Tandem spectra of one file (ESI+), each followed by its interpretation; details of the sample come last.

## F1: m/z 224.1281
224.1279(999) <C12H18NO3+ (precursor)>, 93.0696(665) <C7H9+>, 165.0544(418) <C9H9O3+ (loss of C3H9N)>, 155.9746(347), 121.0645(284) <C8H9O+>, 79.0540(183) <C6H7+>, 132.9586(162), 177.9562(160), 200.9722(122), 58.0650(122) <C3H8N+>, 91.0540(111) <C7H7+>, 206.1173(107) <C12H16NO2+ (loss of H2O)>, 60.0806(92) <C3H10N+>, 131.9740(87), 113.9635(86), 119.0490(84) <C8H7O+>, 156.9825(73), 207.0764(69), 95.0489(64) <C6H7O+>, 163.0863(60), 114.9479(54), 174.9929(51), 164.0705(46) <C9H10NO2+ (loss of C3H8O)>, 159.9690(37), 206.0812(34), 188.1068(33) <C12H14NO+ (loss of 2 H2O)>, 105.0445(29), 127.9798(27)
Assignment: Composition C12H18NO3+; not identified further. Elutes at 88 s.

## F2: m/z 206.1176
206.1173(999) <C12H16NO2+ (precursor)>, 86.0961(300) <C5H12N+>, 83.0726(162), 163.0990(74) <C10H13NO+•>, 178.0859(55) <C10H12NO2+ (loss of C2H4)>, 188.1067(51) <C12H14NO+ (loss of H2O)>, 146.0596(43) <C9H8NO+ (loss of C3H8O)>, 162.0909(37) <C10H12NO+ (loss of C2H4O)>, 188.0704(37), 136.0615(36), 160.1124(33) <C11H14N+ (loss of CH2O2)>, 146.0964(31) <C10H12N+ (loss of C2H4O2)>, 174.0768(30), 124.1120(30) <C8H14N+ (loss of C4H2O2)>, 71.0489(29) <C4H7O+>, 150.0906(24) <C9H12NO+ (loss of C3H4O)>, 133.0884(24), 147.1039(23), 116.0528(22), 125.1199(22), 136.0753(22) <C8H10NO+ (loss of C4H6O)>, 164.0705(22) <C9H10NO2+ (loss of C3H6)>, 160.0757(21) <C10H10NO+ (loss of C2H6O)>, 119.0858(21) <C9H11+ (loss of C3H5NO2)>, 103.0389(18), 148.0757(18) <C9H10NO+ (loss of C3H6O)>, 135.1041(15), 105.0332(15) <C7H5O+>, 132.0807(15) <C9H10N+ (loss of C3H6O2)>, 96.0805(15) <C6H10N+>, 135.0803(15) <C9H11O+ (loss of C3H5NO)>, 164.1078(14), 204.0967(14), 160.1200(13), 111.0442(13) <C6H7O2+ (loss of C6H9N)>, 115.1366(13)
Assignment: Ion formula probably C12H16NO2+. Elutes at 87 s.

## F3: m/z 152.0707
152.0706(999) <C8H10NO2+ (precursor)>, 134.0600(406) <C8H8NO+ (loss of H2O)>, 134.0964(400), 110.0599(260) <C6H8NO+ (loss of C2H2O)>, 124.0756(138) <C7H10NO+ (loss of CO)>, 110.0348(88), 135.0301(87), 106.0650(64) <C7H8N+ (loss of CH2O2)>, 128.0454(50), 79.0540(33) <C6H7+ (loss of C2H3NO2)>, 126.0548(27) <C6H8NO2+ (loss of C2H2)>, 82.0649(19) <C5H8N+ (loss of C3H2O2)>
Assignment: Composition C8H10NO2+; not identified further. Elutes at 98 s.

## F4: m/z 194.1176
178.0862(999) <C10H12NO2+ (loss of CH4)>, 178.1226(955), 150.0913(941) <C9H12NO+ (loss of C2H4O)>, 160.1121(687), 136.0756(349) <C8H10NO+ (loss of C3H6O)>, 149.9614(331), 126.9719(228), 145.0885(214) <C10H11N+•>, 51.9399(179), 110.9769(170), 122.0598(165) <C7H8NO+ (loss of C4H8O)>, 110.0598(133) <C6H8NO+ (loss of C5H8O)>, 92.9664(132), 85.9452(125), 144.9825(120), 113.9636(120), 178.0498(120), 135.1042(116) <C9H13N+•>, 154.0862(111) <C8H12NO2+ (loss of C3H4)>, 133.1008(103) <C10H13+ (loss of CH3NO2)>, 132.0807(100) <C9H10N+ (loss of C2H6O2)>, 168.1016(97) <C9H14NO2+ (loss of C2H2)>, 161.0960(93), 94.0650(93) <C6H8N+>, 150.0548(93) <C8H8NO2+ (loss of C3H8)>, 108.0442(92) <C6H6NO+ (loss of C5H10O)>, 131.9510(92), 172.9775(92), 105.0698(89) <C8H9+ (loss of C3H7NO2)>, 70.0648(83) <C4H8N+>, 138.0549(82) <C7H8NO2+ (loss of C4H8)>, 122.0965(80) <C8H12N+ (loss of C3H4O2)>, 124.0393(76) <C6H6NO2+ (loss of C5H10)>, 131.9742(75), 126.0550(75) <C6H8NO2+ (loss of C5H8)>, 137.0833(73)
Assignment: Composition C11H16NO2+; not identified further. Elutes at 100 s.

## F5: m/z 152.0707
124.0756(999) <C7H10NO+ (loss of CO)>, 152.0705(565) <C8H10NO2+ (precursor)>, 106.0649(148) <C7H8N+ (loss of CH2O2)>, 134.0963(131), 110.0599(111) <C6H8NO+ (loss of C2H2O)>, 79.0540(96) <C6H7+ (loss of C2H3NO2)>, 134.0600(82) <C8H8NO+ (loss of H2O)>, 123.0677(41)
Assignment: Composition C8H10NO2+; not identified further. Elutes at 90 s.

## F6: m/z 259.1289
116.0704(999) <C5H10NO2+>, 70.0649(615) <C4H8N+>, 84.0441(455) <C4H6NO+>, 130.0861(376) <C6H12NO2+>, 242.1022(307) <C11H16NO5+ (loss of NH3)>, 259.1307(242) <C11H19N2O5+ (precursor)>, 130.0498(137) <C5H8NO3+>, 74.0234(131) <C2H4NO2+>, 172.0966(105) <C8H14NO3+ (loss of C3H5NO2)>, 144.0652(84) <C6H10NO3+>, 196.0967(75) <C10H14NO3+ (loss of CH5NO2)>, 72.0806(70) <C4H10N+>, 199.1113(59), 84.0806(53) <C5H10N+>, 185.0957(53), 157.1015(52), 171.0803(42)
Assignment: Likely formula C11H18N2O5 ([M+H]+, ion C11H19N2O5+). Class: Carboxylic acids and derivatives. Elutes at 93 s.

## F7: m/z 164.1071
164.1069(999) <C10H14NO+ (precursor)>, 146.0963(358) <C10H12N+ (loss of H2O)>, 136.0755(99) <C8H10NO+ (loss of C2H4)>, 118.0649(55) <C8H8N+ (loss of C2H6O)>, 120.0806(47) <C8H10N+ (loss of C2H4O)>, 121.0885(38) <C8H11N+•>, 117.0570(32), 122.0598(24) <C7H8NO+ (loss of C3H6)>, 146.0598(22), 131.0729(20), 118.9671(19), 91.0540(19) <C7H7+ (loss of C3H7NO)>, 119.9750(19), 108.0805(19) <C7H10N+ (loss of C3H4O)>, 94.0649(18) <C6H8N+ (loss of C4H6O)>, 107.0728(18), 136.1120(16) <C9H14N+ (loss of CO)>, 93.0571(16), 106.0648(14) <C7H8N+ (loss of C3H6O)>
Assignment: Composition C10H14NO+; not identified further. Elutes at 97 s.

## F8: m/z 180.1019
180.1017(999) <C10H14NO2+ (precursor)>, 135.1040(135) <C9H13N+•>, 134.0962(117) <C9H12N+ (loss of CH2O2)>, 162.0912(108) <C10H12NO+ (loss of H2O)>, 122.0598(106) <C7H8NO+ (loss of C3H6O)>, 165.0782(40) <C9H11NO2+•>, 120.0806(35) <C8H10N+ (loss of C2H4O2)>, 151.0626(30) <C8H9NO2+•>, 137.0832(10), 105.0333(10) <C7H5O+ (loss of C3H9NO)>, 107.0727(9), 123.0676(9), 152.0704(7) <C8H10NO2+ (loss of C2H4)>, 162.0548(7), 134.0598(7) <C8H8NO+ (loss of C2H6O)>, 152.1068(6) <C9H14NO+ (loss of CO)>, 93.0570(6), 136.0754(6) <C8H10NO+ (loss of C2H4O)>, 118.0648(6) <C8H8N+ (loss of C2H6O2)>
Assignment: Likely formula C10H13NO2 ([M+H]+, ion C10H14NO2+). Elutes at 98 s.

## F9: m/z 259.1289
116.0703(999) <C5H10NO2+>, 70.0649(479) <C4H8N+>, 84.0441(342) <C4H6NO+>, 242.1021(239) <C11H16NO5+ (loss of NH3)>, 259.1300(107) <C11H19N2O5+ (precursor)>, 130.0861(98) <C6H12NO2+>, 144.0653(89) <C6H10NO3+>
Assignment: Likely formula C11H18N2O5 ([M+H]+, ion C11H19N2O5+). Class: Carboxylic acids and derivatives. Elutes at 87 s.

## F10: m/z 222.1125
222.1121(999) <C12H16NO3+ (precursor)>, 119.0488(280) <C8H7O+>, 58.0649(244) <C3H8N+>, 178.1223(180) <C11H16NO+ (loss of CO2)>, 163.0387(158) <C9H7O3+ (loss of C3H9N)>, 135.0437(157) <C8H7O2+ (loss of C4H9NO)>, 91.0539(151) <C7H7+>, 152.0565(117), 176.1066(89) <C11H14NO+ (loss of CH2O2)>, 204.1016(75) <C12H14NO2+ (loss of H2O)>, 107.0489(62) <C7H7O+>, 118.0411(60) <C8H6O+•>, 204.1379(58), 163.0863(54), 121.0883(52) <C8H11N+•>, 136.0614(51), 163.0750(47) <C10H11O2+ (loss of C2H5NO)>, 176.0703(41) <C10H10NO2+ (loss of C2H6O)>, 162.0909(40) <C10H12NO+ (loss of C2H4O2)>, 164.0704(37) <C9H10NO2+ (loss of C3H6O)>, 204.0651(36), 148.0754(36) <C9H10NO+ (loss of C3H6O2)>, 180.1018(32) <C10H14NO2+ (loss of C2H2O)>, 59.0728(32), 70.0649(29) <C4H8N+>, 176.1150(28), 120.0805(28) <C8H10N+>, 179.0556(27), 178.0720(24), 71.0489(23) <C4H7O+>, 59.9360(20), 60.0807(19) <C3H10N+>, 137.0456(19), 176.1420(19), 134.0965(19) <C9H12N+ (loss of C3H4O3)>, 194.0817(19)
Assignment: Composition C12H16NO3+; not identified further. Elutes at 91 s.

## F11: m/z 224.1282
224.1278(999) <C12H18NO3+ (precursor)>, 93.0697(659) <C7H9+>, 165.0545(437) <C9H9O3+ (loss of C3H9N)>, 155.9746(297), 121.0646(285) <C8H9O+>, 177.9562(177), 79.0540(167) <C6H7+>, 58.0651(150) <C3H8N+>, 113.9635(133), 200.9722(118), 132.9586(115), 91.0541(114) <C7H7+>, 156.9825(112), 137.9640(86), 60.0807(83) <C3H10N+>, 206.1172(81) <C12H16NO2+ (loss of H2O)>, 114.9481(74), 119.0490(73) <C8H7O+>, 131.9742(55), 164.0704(53) <C9H10NO2+ (loss of C3H8O)>, 95.0489(50) <C6H7O+>, 174.9927(49), 178.0720(42), 159.9690(42), 178.0861(41) <C10H12NO2+ (loss of C2H6O)>, 141.9585(35), 206.0809(33), 150.0912(32) <C9H12NO+ (loss of C3H6O2)>, 178.1225(29) <C11H16NO+ (loss of CH2O2)>, 159.9456(28), 105.0446(28), 150.0549(28) <C8H8NO2+ (loss of C4H10O)>
Assignment: Composition C12H18NO3+; not identified further. Elutes at 94 s.

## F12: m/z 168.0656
168.0654(999) <C8H10NO3+ (precursor)>, 140.0703(512) <C7H10NO2+ (loss of CO)>, 110.0962(374), 122.0598(137) <C7H8NO+ (loss of CH2O2)>, 94.0649(135) <C6H8N+ (loss of C2H2O3)>, 150.0911(108), 69.0696(101) <C5H9+ (loss of C3HNO3)>, 150.0548(79) <C8H8NO2+ (loss of H2O)>, 106.0649(57) <C7H8N+ (loss of CH2O3)>, 126.0547(46) <C6H8NO2+ (loss of C2H2O)>, 67.0540(45) <C5H7+>, 140.0340(42) <C6H6NO3+ (loss of C2H4)>, 95.0727(30), 95.0489(26) <C6H7O+ (loss of C2H3NO2)>, 124.0391(24) <C6H6NO2+ (loss of C2H4O)>, 79.0540(23) <C6H7+ (loss of C2H3NO3)>, 136.0755(23), 93.0697(22) <C7H9+ (loss of CHNO3)>
Assignment: Composition C8H10NO3+; not identified further. Elutes at 96 s.

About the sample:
MS platform: Orbitrap Fusion Lumos
Preparation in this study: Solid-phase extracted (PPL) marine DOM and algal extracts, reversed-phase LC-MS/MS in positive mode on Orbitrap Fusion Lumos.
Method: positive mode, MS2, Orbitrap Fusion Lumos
Material: algal extract
Study: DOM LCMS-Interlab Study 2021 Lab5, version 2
